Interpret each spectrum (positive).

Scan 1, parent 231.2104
strong (>30%): 231.2106 [C17H27+ (precursor)]
medium (5-30%): 175.1477 [C13H19+] 161.1326 [C12H17+] 149.1326 [C11H17+] 147.1167 [C11H15+] 135.1174 [C10H15+] 133.1010 [C10H13+] 121.1012 [C9H13+] 119.0858 [C9H11+] 107.0857 [C8H11+] 105.0702 [C8H9+] 95.0861 [C7H11+] 93.0704 [C7H9+] 91.0548 [C7H7+] 83.0860 [C6H11+] 81.0705 [C6H9+] 79.0547 [C6H7+] 67.0550 [C5H7+]
ID: The ion is C17H27+. Retention time: 393 s.

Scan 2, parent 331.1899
strong (>30%): 331.1901 [C20H27O4+ (precursor)]
medium (5-30%): 285.1848 [C19H25O2+] 275.1640 [C17H23O3+] 215.1429 [C15H19O+] 163.0754 [C10H11O2+]
weak (<5%): 313.1799 [C20H25O3+] 303.1949 289.1429 267.1735 261.1483 [C16H21O3+] 229.1583 [C16H21O+] 211.1480 [C16H19+] 203.1064 [C13H15O2+] 175.1119 [C12H15O+] 161.0595 [C10H9O2+] 159.0802 [C11H11O+] 107.0859 [C8H11+] 71.0499 [C4H7O+]
ID: Ion formula probably C20H27O4+. Retention time: 385 s.

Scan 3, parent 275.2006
strong (>30%): 275.2002 [C18H27O2+ (precursor)] 151.1118 [C10H15O+] 151.0754 [C9H11O2+] 123.0806 [C8H11O+] 105.0702 [C8H9+] 81.0341 [C5H5O+]
medium (5-30%): 257.1898 [C18H25O+] 191.1431 [C13H19O+] 133.1013 [C10H13+] 109.0654 [C7H9O+] 107.0861 [C8H11+] 95.0860 [C7H11+] 95.0496 [C6H7O+] 93.0705 [C7H9+] 81.0705 [C6H9+] 79.0549 [C6H7+] 69.0706 [C5H9+] 67.0549 [C5H7+]
ID: The ion is C18H27O2+. Retention time: 383 s.

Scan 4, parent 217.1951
strong (>30%): 217.1949 [C16H25+ (precursor)]
medium (5-30%): 175.1487 [C13H19+] 171.1174 161.1326 [C12H17+] 161.0960 149.1325 [C11H17+] 147.1170 [C11H15+] 135.1171 [C10H15+] 133.1012 [C10H13+] 121.1014 [C9H13+] 119.0858 [C9H11+] 109.1017 [C8H13+] 107.0857 [C8H11+] 105.0701 [C8H9+] 95.0860 [C7H11+] 93.0706 [C7H9+] 91.0545 [C7H7+] 81.0705 [C6H9+]
ID: The ion is C16H25+. Retention time: 397 s.

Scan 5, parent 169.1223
strong (>30%): 169.1223 [C10H17O2+ (precursor)] 71.0134 [C3H3O2+]
medium (5-30%): 127.0755 [C7H11O2+] 113.0600 [C6H9O2+] 99.0444 [C5H7O2+] 83.0860 [C6H11+] 81.0705 [C6H9+] 81.0341 [C5H5O+] 71.0498 [C4H7O+] 68.9978 [C3HO2+] 67.0549 [C5H7+] 57.0707 [C4H9+] 55.0550 [C4H7+]
weak (<5%): 109.1015 [C8H13+] 95.0860 [C7H11+] 83.0498 [C5H7O+] 69.0705 [C5H9+] 57.0342 [C3H5O+]
ID: The ion is C10H17O2+. Retention time: 407 s.

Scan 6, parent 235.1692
strong (>30%): 235.1690 [C15H23O2+ (precursor)]
medium (5-30%): 179.1065 [C11H15O2+] 57.0707 [C4H9+]
weak (<5%): 231.0903 217.1951 213.0797 189.0441 161.1330 [C12H17+] 121.1016 [C9H13+] 109.1014 [C8H13+] 109.0284 [C6H5O2+] 105.0701 [C8H9+] 95.0862 [C7H11+] 81.0704 [C6H9+] 71.0861 [C5H11+] 69.0705 [C5H9+] 67.0550 [C5H7+] 56.9655
ID: C15H23O2+; most likely C15H22O2 as [M+H]+. No structure assigned. Retention time: 379 s.
Chance of each structure for C15H22O2 [M+H]+: 3,5-Ditert-butyl-4-hydroxybenzaldehyde, CC(C)(C)c1cc(C=O)cc(C(C)(C)C)c1O: 22% | 3,5-Di-tert-butylsalicylaldehyde, CC(C)(C)c1cc(C=O)c(O)c(C(C)(C)C)c1: 13% | 3,5-Di-tert-butylbenzoic acid, CC(C)(C)c1cc(C(=O)O)cc(C(C)(C)C)c1: 4% | none of these: 61%

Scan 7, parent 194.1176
strong (>30%): 194.1176 [C11H16NO2+ (precursor)] 135.0440 [C8H7O2+]
medium (5-30%): 189.0426 177.0541 135.1169 [C10H15+] 133.1015 [C10H13+] 95.0860 [C7H11+] 81.0706 [C6H9+] 58.0659 [C3H8N+] 56.9655
weak (<5%): 175.1483 171.0332 147.1163 135.0804 [C9H11O+] 116.9681 107.0861 [C8H11+] 105.0699 [C8H9+] 93.0703 [C7H9+]
ID: The ion is C11H16NO2+. Retention time: 402 s.
Chance of each structure for C11H16NO2 [M]+: (4-carboxyphenyl)methyl-trimethylazanium, C[N+](C)(C)Cc1ccc(C(=O)O)cc1: 30% | none of these: 70%

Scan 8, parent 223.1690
strong (>30%): 109.1015 [C8H13+] 95.0860 [C7H11+] 81.0705 [C6H9+]
medium (5-30%): 223.1694 [C14H23O2+ (precursor)] 208.0885 205.1589 [C14H21O+] 200.0874 188.0778 187.1484 [C14H19+] 169.0514 160.0462 145.1012 [C11H13+] 121.1016 [C9H13+] 107.0860 [C8H11+] 93.0704 [C7H9+] 79.0547 [C6H7+] 67.0550 [C5H7+] 56.9655
ID: The ion is C14H23O2+. Retention time: 380 s.

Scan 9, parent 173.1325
strong (>30%): 173.1326 [C13H17+ (precursor)] 131.0857 [C10H11+]
medium (5-30%): 150.0143 149.9406 145.1012 [C11H13+] 117.0703 [C9H9+]
weak (<5%): 158.1093 122.0193 109.1013 [C8H13+] 105.0706 [C8H9+] 81.0705 [C6H9+] 67.0550 [C5H7+]
ID: The ion is C13H17+. Retention time: 379 s.

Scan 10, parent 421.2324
strong (>30%): 421.2323 [C18H39NaO7P+ (precursor)] 146.9817 [C2H5NaO4P+]
medium (5-30%): 321.1434 221.0550 [C6H15NaO5P+] 203.0442 [C6H13NaO4P+]
weak (<5%): 313.3438 141.0891 [C6H14NaO2+] 137.1202 119.0857 [C9H11+] 109.9630 109.1017 [C8H13+] 99.0810 [C6H11O+] 95.0859 [C7H11+] 81.0704 [C6H9+] 71.0862 [C5H11+] 67.0549 [C5H7+]
ID: C18H39NaO7P+; most likely C18H39O7P as [M+Na]+. No structure assigned. Class: Organic phosphoric acids and derivatives. Retention time: 394 s.
Chance of each structure for C18H39O7P [M+Na]+: Tri(butoxyethyl)phosphate, CCCCOCCOP(=O)(OCCOCCCC)OCCOCCCC: 17% | none of these: 83%

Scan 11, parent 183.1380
strong (>30%): 183.1380 [C11H19O2+ (precursor)] 71.0134 [C3H3O2+]
medium (5-30%): 127.0754 [C7H11O2+] 113.0600 [C6H9O2+] 99.0446 [C5H7O2+] 95.0860 [C7H11+] 81.0705 [C6H9+] 69.0706 [C5H9+] 68.9978 [C3HO2+] 67.0549 [C5H7+] 57.0707 [C4H9+] 55.0550 [C4H7+]
weak (<5%): 97.1017 [C7H13+] 93.0704 [C7H9+] 83.0499 [C5H7O+] 81.0341 [C5H5O+] 71.0861 [C5H11+] 71.0498 [C4H7O+]
ID: The ion is C11H19O2+. Retention time: 409 s.

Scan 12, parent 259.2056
strong (>30%): 259.2054 [C18H27O+ (precursor)] 57.0707 [C4H9+]
medium (5-30%): 241.1950 [C18H25+] 185.1323 [C14H17+] 173.1333 [C13H17+] 161.1326 [C12H17+] 161.0962 [C11H13O+] 157.1017 [C12H13+] 135.1164 [C10H15+] 133.1012 [C10H13+] 131.0857 [C10H11+] 127.1115 [C8H15O+] 121.1014 [C9H13+] 119.0858 [C9H11+] 109.1015 [C8H13+] 105.0700 [C8H9+] 95.0859 [C7H11+] 67.0549 [C5H7+]
ID: The ion is C18H27O+. Retention time: 401 s.

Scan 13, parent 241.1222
strong (>30%): 241.1223 [C16H17O2+ (precursor)] 117.0701 [C9H9+]
medium (5-30%): 226.0986 [C15H14O2+•] 210.1032 209.0959 [C15H13O+] 194.0728 [C14H10O+•] 181.1012 [C14H13+] 166.0778 [C13H10+•] 143.0856 [C11H11+] 129.0700 [C10H9+] 111.0444 [C6H7O2+] 105.0701 [C8H9+] 91.0547 [C7H7+]
weak (<5%): 137.0596 [C8H9O2+] 135.0805 [C9H11O+] 115.0546 [C9H7+] 113.0600 [C6H9O2+] 103.0546 [C8H7+]
ID: The ion is C16H17O2+. Retention time: 388 s.

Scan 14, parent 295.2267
strong (>30%): 295.2281 [C18H31O3+ (precursor)] 277.2165 [C18H29O2+] 179.1432 [C12H19O+] 151.1117 [C10H15O+] 121.1016 [C9H13+] 109.1014 [C8H13+] 107.0859 [C8H11+] 99.0808 [C6H11O+] 95.0859 [C7H11+] 93.0705 [C7H9+] 81.0704 [C6H9+] 71.0863 [C5H11+] 69.0705 [C5H9+] 67.0549 [C5H7+] 57.0706 [C4H9+]
medium (5-30%): 135.1165 [C10H15+] 123.0810 [C8H11O+] 83.0861 [C6H11+]
ID: The ion is C18H31O3+. Retention time: 387 s.

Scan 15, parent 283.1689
strong (>30%): 283.1693 [C19H23O2+ (precursor)] 265.1585 [C19H21O+] 223.1116 [C16H15O+] 195.1168 [C15H15+]
medium (5-30%): 266.1617 241.1228 [C16H17O2+] 237.1640 [C18H21+] 224.1156 222.1037 [C16H14O+•] 208.0872
weak (<5%): 237.1265 205.1017 [C16H13+] 193.1013 [C15H13+]
ID: The ion is C19H23O2+. Retention time: 379 s.

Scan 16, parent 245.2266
strong (>30%): 245.2262 [C18H29+ (precursor)] 161.1325 [C12H17+] 147.1167 [C11H15+] 133.1016 [C10H13+] 81.0704 [C6H9+]
medium (5-30%): 199.1487 175.1481 [C13H19+] 149.1323 [C11H17+] 135.1169 [C10H15+] 125.0964 121.1014 [C9H13+] 119.0856 [C9H11+] 109.1015 [C8H13+] 107.0858 [C8H11+] 105.0702 [C8H9+] 97.1017 [C7H13+] 95.0860 [C7H11+] 67.0550 [C5H7+]
ID: The ion is C18H29+. Retention time: 383 s.

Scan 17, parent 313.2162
strong (>30%): 253.1949 [C19H25+]
medium (5-30%): 313.2159 [C21H29O2+ (precursor)] 254.1983 211.1481 [C16H19+] 197.1324 [C15H17+] 173.1326 [C13H17+] 159.1168 [C12H15+] 155.0855 [C12H11+]
weak (<5%): 281.1897 [C20H25O+]
ID: The ion is C21H29O2+. Class: Prenol lipids. Retention time: 397 s.

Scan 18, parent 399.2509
strong (>30%): 299.1618 [C12H28O6P+ (*OP(=O)(OCCOCCCC)OCCOCCCC)] 199.0730 [C6H16O5P+] 101.0966 [C6H13O+ (*CCOCCCC)] 83.0861 [C6H11+] 57.0707 [C4H9+ (*CCCC)] 55.0550 [C4H7+]
medium (5-30%): 399.2470 [C18H40O7P+ (precursor)] 189.1119 [C9H17O4+] 143.0102 [C2H8O5P+] 125.0964 [C8H13O+] 109.1017 [C8H13+] 98.9847 [H4O4P+] 97.1017 [C7H13+] 67.0549 [C5H7+] 59.0500 [C3H7O+]
weak (<5%): 125.0001 [C2H6O4P+]
ID: [M+H]+ of C18H39O7P: Tri(butoxyethyl)phosphate, CCCCOCCOP(=O)(OCCOCCCC)OCCOCCCC. Class: Organic phosphoric acids and derivatives. Retention time: 394 s.
Chance of each structure for C18H39O7P [M+H]+: Tri(butoxyethyl)phosphate, CCCCOCCOP(=O)(OCCOCCCC)OCCOCCCC: 96% | none of these: 4%

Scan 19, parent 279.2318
strong (>30%): 279.2318 [C18H31O2+ (precursor)] 109.1015 [C8H13+] 95.0860 [C7H11+] 81.0705 [C6H9+] 71.0862 [C5H11+] 67.0549 [C5H7+]
medium (5-30%): 261.2213 [C18H29O+] 165.1270 [C11H17O+] 147.1167 [C11H15+] 135.1169 [C10H15+] 123.1170 [C9H15+] 121.1014 [C9H13+] 107.0857 [C8H11+] 99.0808 [C6H11O+] 93.0703 [C7H9+] 79.0549 [C6H7+] 69.0706 [C5H9+] 57.0707 [C4H9+]
ID: The ion is C18H31O2+. Class: Fatty Acyls. Retention time: 405 s.

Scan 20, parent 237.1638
strong (>30%): 237.1641 [C18H21+ (precursor)] 195.1169 [C15H15+]
medium (5-30%): 194.1096 [C15H14+•] 181.1008 [C14H13+] 153.0705 [C12H9+] 99.0808 95.0860 [C7H11+] 81.0705 [C6H9+] 71.0862 [C5H11+]
weak (<5%): 231.0893 196.1204 138.1278 135.1164 [C10H15+] 121.1011 [C9H13+] 109.1015 [C8H13+] 69.0707 [C5H9+] 67.0550 [C5H7+] 57.0706 [C4H9+]
ID: Ion formula probably C18H21+. Retention time: 391 s.

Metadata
Mass spectrometer: Q Exactive
Sample: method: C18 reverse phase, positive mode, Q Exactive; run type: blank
Dataset: ONR Primary - Stool and Plasma
Repository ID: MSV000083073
